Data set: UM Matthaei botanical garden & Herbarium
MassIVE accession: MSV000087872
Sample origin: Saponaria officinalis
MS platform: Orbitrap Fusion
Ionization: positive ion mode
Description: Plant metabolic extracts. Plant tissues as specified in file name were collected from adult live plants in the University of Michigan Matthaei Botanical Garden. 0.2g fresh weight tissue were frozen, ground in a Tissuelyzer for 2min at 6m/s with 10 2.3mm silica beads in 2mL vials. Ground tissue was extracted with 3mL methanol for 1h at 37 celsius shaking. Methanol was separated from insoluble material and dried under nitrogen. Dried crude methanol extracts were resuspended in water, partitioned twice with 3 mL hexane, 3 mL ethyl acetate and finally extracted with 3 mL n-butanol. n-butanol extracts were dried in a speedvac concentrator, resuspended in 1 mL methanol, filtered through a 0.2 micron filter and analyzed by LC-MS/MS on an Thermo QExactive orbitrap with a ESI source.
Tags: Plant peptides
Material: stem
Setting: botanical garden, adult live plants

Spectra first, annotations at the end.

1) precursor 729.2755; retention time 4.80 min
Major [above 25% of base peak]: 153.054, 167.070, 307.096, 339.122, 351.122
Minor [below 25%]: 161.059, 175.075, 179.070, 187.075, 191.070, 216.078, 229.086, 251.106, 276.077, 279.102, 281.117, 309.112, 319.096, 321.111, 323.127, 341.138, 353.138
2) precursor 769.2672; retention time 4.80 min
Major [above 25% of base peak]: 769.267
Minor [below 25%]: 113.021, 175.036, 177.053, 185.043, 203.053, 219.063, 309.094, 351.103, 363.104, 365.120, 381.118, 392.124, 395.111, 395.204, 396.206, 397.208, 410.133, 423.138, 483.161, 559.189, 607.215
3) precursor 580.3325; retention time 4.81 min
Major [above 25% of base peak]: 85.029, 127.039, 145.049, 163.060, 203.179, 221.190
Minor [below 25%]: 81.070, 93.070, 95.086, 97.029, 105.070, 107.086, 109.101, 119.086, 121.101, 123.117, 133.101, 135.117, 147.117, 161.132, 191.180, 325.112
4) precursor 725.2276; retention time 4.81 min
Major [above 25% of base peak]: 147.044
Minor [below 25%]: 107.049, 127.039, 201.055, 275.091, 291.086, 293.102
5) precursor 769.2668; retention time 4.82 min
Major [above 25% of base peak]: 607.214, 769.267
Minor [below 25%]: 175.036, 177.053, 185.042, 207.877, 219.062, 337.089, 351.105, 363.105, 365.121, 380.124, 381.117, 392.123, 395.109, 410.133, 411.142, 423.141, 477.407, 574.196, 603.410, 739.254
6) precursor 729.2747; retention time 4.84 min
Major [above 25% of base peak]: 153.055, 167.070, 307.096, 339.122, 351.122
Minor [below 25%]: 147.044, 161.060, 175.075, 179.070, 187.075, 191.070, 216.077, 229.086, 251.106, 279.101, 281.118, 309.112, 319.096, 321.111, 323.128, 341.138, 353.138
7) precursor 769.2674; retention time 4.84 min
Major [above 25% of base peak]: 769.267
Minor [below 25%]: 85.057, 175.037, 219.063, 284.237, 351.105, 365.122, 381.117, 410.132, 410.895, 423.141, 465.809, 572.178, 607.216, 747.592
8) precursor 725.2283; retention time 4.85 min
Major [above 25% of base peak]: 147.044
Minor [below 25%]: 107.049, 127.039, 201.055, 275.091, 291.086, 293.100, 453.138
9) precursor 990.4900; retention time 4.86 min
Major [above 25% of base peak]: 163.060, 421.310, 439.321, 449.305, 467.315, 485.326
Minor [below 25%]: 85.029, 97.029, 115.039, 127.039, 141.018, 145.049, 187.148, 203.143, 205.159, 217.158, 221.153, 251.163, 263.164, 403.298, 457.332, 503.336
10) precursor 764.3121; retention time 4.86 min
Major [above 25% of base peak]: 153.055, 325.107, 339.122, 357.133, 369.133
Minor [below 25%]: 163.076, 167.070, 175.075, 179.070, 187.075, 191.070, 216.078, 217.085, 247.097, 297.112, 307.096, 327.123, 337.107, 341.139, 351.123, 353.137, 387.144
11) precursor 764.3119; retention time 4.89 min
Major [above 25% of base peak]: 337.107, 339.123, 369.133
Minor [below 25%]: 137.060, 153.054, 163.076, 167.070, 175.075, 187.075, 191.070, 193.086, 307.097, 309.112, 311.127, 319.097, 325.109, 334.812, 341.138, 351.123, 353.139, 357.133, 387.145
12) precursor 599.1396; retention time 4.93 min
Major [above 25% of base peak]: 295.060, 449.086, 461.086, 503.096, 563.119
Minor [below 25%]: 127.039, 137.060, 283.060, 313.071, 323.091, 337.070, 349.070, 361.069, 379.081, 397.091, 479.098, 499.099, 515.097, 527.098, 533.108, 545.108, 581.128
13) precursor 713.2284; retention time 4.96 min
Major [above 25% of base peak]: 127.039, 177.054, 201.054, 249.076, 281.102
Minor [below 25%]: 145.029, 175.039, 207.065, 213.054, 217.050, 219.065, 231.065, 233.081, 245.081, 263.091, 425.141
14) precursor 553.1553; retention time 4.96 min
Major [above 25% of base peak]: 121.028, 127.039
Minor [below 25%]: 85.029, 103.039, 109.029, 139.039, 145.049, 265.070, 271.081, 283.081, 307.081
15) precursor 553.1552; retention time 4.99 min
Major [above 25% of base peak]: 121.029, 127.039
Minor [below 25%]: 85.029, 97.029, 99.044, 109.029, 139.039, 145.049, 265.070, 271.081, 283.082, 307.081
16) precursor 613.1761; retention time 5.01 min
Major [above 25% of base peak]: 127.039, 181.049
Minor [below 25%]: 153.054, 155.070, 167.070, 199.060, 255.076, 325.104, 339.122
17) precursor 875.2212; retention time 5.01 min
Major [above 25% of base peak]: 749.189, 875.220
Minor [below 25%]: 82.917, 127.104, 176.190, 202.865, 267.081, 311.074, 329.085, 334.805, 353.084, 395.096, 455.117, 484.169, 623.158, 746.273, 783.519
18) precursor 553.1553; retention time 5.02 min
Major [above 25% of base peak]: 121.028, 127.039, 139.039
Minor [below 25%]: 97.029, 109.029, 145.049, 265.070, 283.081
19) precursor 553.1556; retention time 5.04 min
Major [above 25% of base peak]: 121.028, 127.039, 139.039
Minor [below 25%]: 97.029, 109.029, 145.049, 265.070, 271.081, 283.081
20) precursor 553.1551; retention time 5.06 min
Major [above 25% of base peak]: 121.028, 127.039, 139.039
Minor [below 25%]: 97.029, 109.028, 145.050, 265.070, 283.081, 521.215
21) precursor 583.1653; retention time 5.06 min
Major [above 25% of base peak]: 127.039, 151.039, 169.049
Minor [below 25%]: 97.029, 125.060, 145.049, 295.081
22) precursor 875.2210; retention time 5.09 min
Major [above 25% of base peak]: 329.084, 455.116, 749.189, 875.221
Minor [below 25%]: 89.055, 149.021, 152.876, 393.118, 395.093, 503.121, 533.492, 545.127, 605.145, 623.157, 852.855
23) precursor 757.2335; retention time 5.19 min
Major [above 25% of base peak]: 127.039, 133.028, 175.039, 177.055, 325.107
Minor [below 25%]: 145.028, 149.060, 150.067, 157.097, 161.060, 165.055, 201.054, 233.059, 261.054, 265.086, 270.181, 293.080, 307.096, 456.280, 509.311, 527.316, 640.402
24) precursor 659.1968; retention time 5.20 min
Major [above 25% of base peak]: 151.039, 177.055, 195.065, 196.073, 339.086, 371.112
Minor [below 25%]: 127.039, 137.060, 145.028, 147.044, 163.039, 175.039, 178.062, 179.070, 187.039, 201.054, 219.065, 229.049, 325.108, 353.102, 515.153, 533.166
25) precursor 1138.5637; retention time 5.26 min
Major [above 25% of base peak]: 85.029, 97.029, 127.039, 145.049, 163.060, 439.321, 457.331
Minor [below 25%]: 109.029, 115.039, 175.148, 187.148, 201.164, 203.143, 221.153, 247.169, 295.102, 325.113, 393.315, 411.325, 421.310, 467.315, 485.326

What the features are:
1 (729.2755): Composition C37H45O15+; not identified further. Estimated probability 0.92.
Peaks: 153.054 C8H9O3+; 161.059 C10H9O2+; 167.070 C9H11O3+; 175.075 C11H11O2+; 179.070 C10H11O3+; 187.075 C12H11O2+; 191.070 C11H11O3+; 229.086 C14H13O3+; 251.106 C17H15O2+; 279.102 C18H15O3+; 281.117 C18H17O3+; 307.096 C19H15O4+; 309.112 C19H17O4+; 319.096 C20H15O4+; 321.111 C20H17O4+; 323.127 C20H19O4+; 339.122 C20H19O5+; 341.138 C20H21O5+; 351.122 C21H19O5+; 353.138 C21H21O5+
2 (769.2672): C37H46NaO16+; most likely C37H46O16 as [M+Na]+. No structure assigned.
Chance of each structure for C37H46O16 [M+Na]+: COc1cc(C2OCC3C(c4cc(OC)c(OC(CO)C(O)c5ccc(OC6OC(CO)C(O)C(O)C6O)c(OC)c5)c(OC)c4)OCC23)ccc1O (in silico): 14%; COc1cc(C2OC(c3cc(OC)c(OC(CO)C(O)c4ccc(OC5OC(CO)C(O)C(O)C5O)c(OC)c4)c(OC)c3)C3COCC23)ccc1O: 4%; not listed: 82%
Peaks: 113.021 C3H6NaO3+; 175.036 C8H8NaO3+; 185.043 C6H10NaO5+; 203.053 C6H12NaO6+; 219.063 C10H12NaO4+; 309.094 C13H18NaO7+; 363.104 C16H20NaO8+; 381.118 C18H21O9+; 392.124 C21H21NaO6+•; 395.111 C20H20NaO7+; 395.204 C19H32NaO7+; 396.206 C26H29NaO2+•; 397.208 C17H33O10+; 410.133 C21H23NaO7+•; 483.161 C24H28NaO9+; 607.215 C31H36NaO11+; 769.267 C37H46NaO16+ (precursor)
3 (580.3325): C27H50NO12+; most likely C27H46O12 as [M+NH4]+. No structure assigned. Estimated probability 0.99.
Peaks: 81.070 C6H9+; 85.029 C4H5O2+; 93.070 C7H9+; 95.086 C7H11+; 97.029 C5H5O2+; 105.070 C8H9+; 107.086 C8H11+; 109.101 C8H13+; 119.086 C9H11+; 121.101 C9H13+; 123.117 C9H15+; 133.101 C10H13+; 135.117 C10H15+; 145.049 C6H9O4+; 147.117 C11H15+; 161.132 C12H17+; 163.060 C6H11O5+; 191.180 C14H23+; 203.179 C15H23+; 221.190 C15H25O+; 325.112 C12H21O10+
4 (725.2276): Composition C33H41O18+; not identified further. Estimated probability 0.99.
Peaks: 147.044 C9H7O2+; 275.091 C15H15O5+; 293.102 C15H17O6+
5 (769.2668): C37H46NaO16+; most likely C37H46O16 as [M+Na]+. No structure assigned. Estimated probability 0.95.
Chance of each structure for C37H46O16 [M+Na]+: COc1cc(C2OCC3C(c4cc(OC)c(OC(CO)C(O)c5ccc(OC6OC(CO)C(O)C(O)C6O)c(OC)c5)c(OC)c4)OCC23)ccc1O (in silico): 14%; COc1cc(C2OC(c3cc(OC)c(OC(CO)C(O)c4ccc(OC5OC(CO)C(O)C(O)C5O)c(OC)c4)c(OC)c3)C3COCC23)ccc1O: 4%; not listed: 82%
Peaks: 175.036 C8H8NaO3+; 177.053 C8H10NaO3+; 185.042 C6H10NaO5+; 219.062 C10H12NaO4+; 351.105 C15H20NaO8+; 363.105 C16H20NaO8+; 365.121 C16H22NaO8+; 381.117 C18H21O9+; 395.109 C20H20NaO7+; 410.133 C21H23NaO7+•; 411.142 C21H24NaO7+; 423.141 C22H24NaO7+; 607.214 C31H36NaO11+; 769.267 C37H46NaO16+ (precursor)
6 (729.2747): Composition C37H45O15+; not identified further. Estimated probability 0.92.
Peaks: 147.044 C9H7O2+; 153.055 C8H9O3+; 161.060 C10H9O2+; 167.070 C9H11O3+; 175.075 C11H11O2+; 179.070 C10H11O3+; 187.075 C12H11O2+; 191.070 C11H11O3+; 229.086 C14H13O3+; 251.106 C17H15O2+; 279.101 C18H15O3+; 307.096 C19H15O4+; 309.112 C19H17O4+; 319.096 C20H15O4+; 321.111 C20H17O4+; 323.128 C20H19O4+; 339.122 C20H19O5+; 341.138 C20H21O5+; 351.122 C21H19O5+; 353.138 C21H21O5+
7 (769.2674): C37H46NaO16+; most likely C37H46O16 as [M+Na]+. No structure assigned.
Chance of each structure for C37H46O16 [M+Na]+: COc1cc(C2OCC3C(c4cc(OC)c(OC(CO)C(O)c5ccc(OC6OC(CO)C(O)C(O)C6O)c(OC)c5)c(OC)c4)OCC23)ccc1O (in silico): 14%; COc1cc(C2OC(c3cc(OC)c(OC(CO)C(O)c4ccc(OC5OC(CO)C(O)C(O)C5O)c(OC)c4)c(OC)c3)C3COCC23)ccc1O: 4%; not listed: 82%
Peaks: 175.037 C8H8NaO3+; 219.063 C10H12NaO4+; 351.105 C15H20NaO8+; 365.122 C16H22NaO8+; 381.117 C18H21O9+; 423.141 C22H24NaO7+; 607.216 C31H36NaO11+; 769.267 C37H46NaO16+ (precursor)
8 (725.2283): Composition C33H41O18+; not identified further. Estimated probability 0.99.
Peaks: 147.044 C9H7O2+; 275.091 C15H15O5+
9 (990.4900): C47H76NO21+; most likely C47H72O21 as [M+NH4]+. No structure assigned. Estimated probability 0.99.
Peaks: 85.029 C4H5O2+; 97.029 C5H5O2+; 115.039 C5H7O3+; 141.018 C6H5O4+; 145.049 C6H9O4+; 163.060 C6H11O5+; 187.148 C14H19+; 203.143 C14H19O+; 205.159 C14H21O+; 217.158 C15H21O+; 221.153 C14H21O2+; 251.163 C15H23O3+; 263.164 C16H23O3+; 421.310 C29H41O2+; 439.321 C29H43O3+; 449.305 C30H41O3+; 457.332 C29H45O4+; 467.315 C30H43O4+; 485.326 C30H45O5+; 503.336 C30H47O6+
10 (764.3121): C37H50NO16+; most likely C37H46O16 as [M+NH4]+. No structure assigned. Likely class: 2-arylbenzofuran flavonoids.
Chance of each structure for C37H46O16 [M+NH4]+: COc1cc(C(O)C(CO)Oc2c(OC)cc(C3Oc4c(OC)cc(C=CCO)cc4C3COC3OC(CO)C(O)C(O)C3O)cc2OC)ccc1O: 12%; COc1cc(C(O)C(CO)Oc2c(OC)cc(C3Oc4c(OC)cc(C=CCO)cc4C3CO)cc2OC)ccc1OC1OC(CO)C(O)C(O)C1O (in silico): 3%; not listed: 85%
Peaks: 153.055 C8H9O3+; 163.076 C10H11O2+; 167.070 C9H11O3+; 175.075 C11H11O2+; 179.070 C10H11O3+; 187.075 C12H11O2+; 191.070 C11H11O3+; 247.097 C14H15O4+; 297.112 C18H17O4+; 307.096 C19H15O4+; 325.107 C19H17O5+; 327.123 C19H19O5+; 337.107 C20H17O5+; 339.122 C20H19O5+; 341.139 C20H21O5+; 351.123 C21H19O5+; 357.133 C20H21O6+; 369.133 C21H21O6+; 387.144 C21H23O7+
11 (764.3119): C37H50NO16+; most likely C37H46O16 as [M+NH4]+. No structure assigned.
Peaks: 153.054 C8H9O3+; 167.070 C9H11O3+; 175.075 C11H11O2+; 193.086 C11H13O3+; 307.097 C19H15O4+; 311.127 C19H19O4+; 319.097 C20H15O4+; 337.107 C20H17O5+; 339.123 C20H19O5+; 341.138 C20H21O5+; 351.123 C21H19O5+; 353.139 C21H21O5+; 357.133 C20H21O6+; 369.133 C21H21O6+
12 (599.1396): C29H27O14+; most likely C29H26O14 as [M+H]+. No structure assigned.
Peaks: 283.060 C16H11O5+; 295.060 C17H11O5+; 313.071 C17H13O6+; 337.070 C19H13O6+; 349.070 C20H13O6+; 379.081 C21H15O7+; 397.091 C21H17O8+; 449.086 C24H17O9+; 461.086 C25H17O9+; 479.098 C25H19O10+; 503.096 C27H19O10+; 515.097 C28H19O10+; 527.098 C29H19O10+; 533.108 C28H21O11+; 545.108 C29H21O11+; 563.119 C29H23O12+; 581.128 C29H25O13+
13 (713.2284): Level 4: C32H40O18 | [M+H]+.
Peaks: 145.029 C9H5O2+; 175.039 C10H7O3+; 177.054 C10H9O3+; 201.054 C12H9O3+; 207.065 C11H11O4+; 213.054 C13H9O3+; 217.050 C12H9O4+; 219.065 C12H11O4+; 231.065 C13H11O4+; 233.081 C13H13O4+; 249.076 C13H13O5+; 263.091 C14H15O5+; 281.102 C14H17O6+
14 (553.1553): C25H29O14+; most likely C25H28O14 as [M+H]+. No structure assigned. Estimated probability 0.94.
Peaks: 121.028 C7H5O2+; 139.039 C7H7O3+; 145.049 C6H9O4+; 265.070 C13H13O6+
15 (553.1552): Composition C25H29O14+; not identified further. Estimated probability 1.00.
Peaks: 109.029 C6H5O2+; 121.029 C7H5O2+; 139.039 C7H7O3+; 145.049 C6H9O4+; 265.070 C13H13O6+
16 (613.1761): Composition C27H33O16+; not identified further. Likely class: Tannins.
Peaks: 155.070 C8H11O3+; 181.049 C9H9O4+; 199.060 C9H11O5+
17 (875.2212): C38H44NaO22+; most likely C38H44O22 as [M+Na]+. No structure assigned.
Peaks: 267.081 C20H11O+; 311.074 C12H16NaO8+; 329.085 C12H18NaO9+; 353.084 C14H18NaO9+; 395.096 C16H20NaO10+; 455.117 C18H24NaO12+; 623.158 C26H32NaO16+; 749.189 C32H38NaO19+; 875.220 C38H44NaO22+ (precursor)
18 (553.1553): Composition C25H29O14+; not identified further. Estimated probability 1.00.
Peaks: 97.029 C5H5O2+; 121.028 C7H5O2+; 139.039 C7H7O3+; 265.070 C13H13O6+
19 (553.1556): Composition C25H29O14+; not identified further. Estimated probability 1.00.
Peaks: 97.029 C5H5O2+; 121.028 C7H5O2+; 139.039 C7H7O3+; 145.049 C6H9O4+; 265.070 C13H13O6+
20 (553.1551): Composition C25H29O14+; not identified further.
Peaks: 97.029 C5H5O2+; 121.028 C7H5O2+; 139.039 C7H7O3+; 265.070 C13H13O6+; 283.081 C13H15O7+
21 (583.1653): Best ion formula, uncertain: C26H31O15+. Likely class: Tannins. Estimated probability 0.83.
Peaks: 151.039 C8H7O3+; 169.049 C8H9O4+; 295.081 C14H15O7+
22 (875.2210): C38H44NaO22+; most likely C38H44O22 as [M+Na]+. No structure assigned. Estimated probability 0.96.
Peaks: 149.021 C6H6NaO3+; 329.084 C12H18NaO9+; 455.116 C18H24NaO12+; 503.121 C15H28NaO17+; 545.127 C24H26NaO13+; 749.189 C32H38NaO19+; 875.221 C38H44NaO22+ (precursor)
23 (757.2335): Best ion formula, uncertain: C37H41O17+. Another ion of the same compound would help confirm this.
Peaks: 133.028 C8H5O2+; 145.028 C9H5O2+; 149.060 C9H9O2+; 161.060 C10H9O2+; 165.055 C9H9O3+; 175.039 C10H7O3+; 177.055 C10H9O3+; 201.054 C12H9O3+; 233.059 C16H9O2+; 293.080 C18H13O4+; 307.096 C19H15O4+; 325.107 C19H17O5+
24 (659.1968): Composition C32H35O15+; not identified further.
Peaks: 137.060 C8H9O2+; 145.028 C9H5O2+; 147.044 C9H7O2+; 151.039 C8H7O3+; 175.039 C10H7O3+; 177.055 C10H9O3+; 178.062 C10H10O3+•; 179.070 C10H11O3+; 187.039 C11H7O3+; 195.065 C10H11O4+; 196.073 C10H12O4+•; 201.054 C12H9O3+; 219.065 C12H11O4+; 229.049 C13H9O4+; 325.108 C19H17O5+; 339.086 C19H15O6+; 353.102 C20H17O6+; 371.112 C20H19O7+; 515.153 C26H27O11+; 533.166 C26H29O12+
25 (1138.5637): Tentative: Saponarioside G (C53H84O25, [M+NH4]+), CC1(C)CCC2(C(=O)OC3OC(COC4OC(CO)C(O)C(O)C4O)C(O)C(OC4OC(CO)C(O)C(O)C4O)C3O)C(O)CC3(C)C(=CCC4C5(C)CCC(OC6OCC(O)C(O)C6O)C(C)(C(=O)O)C5CCC43C)C2C1, or a close isomer.
Peaks: 85.029 C4H5O2+; 97.029 C5H5O2+; 115.039 C5H7O3+; 145.049 C6H9O4+; 163.060 C6H11O5+; 295.102 C11H19O9+; 325.113 C12H21O10+; 439.321 C29H43O3+; 457.331 C29H45O4+; 485.326 C30H45O5+
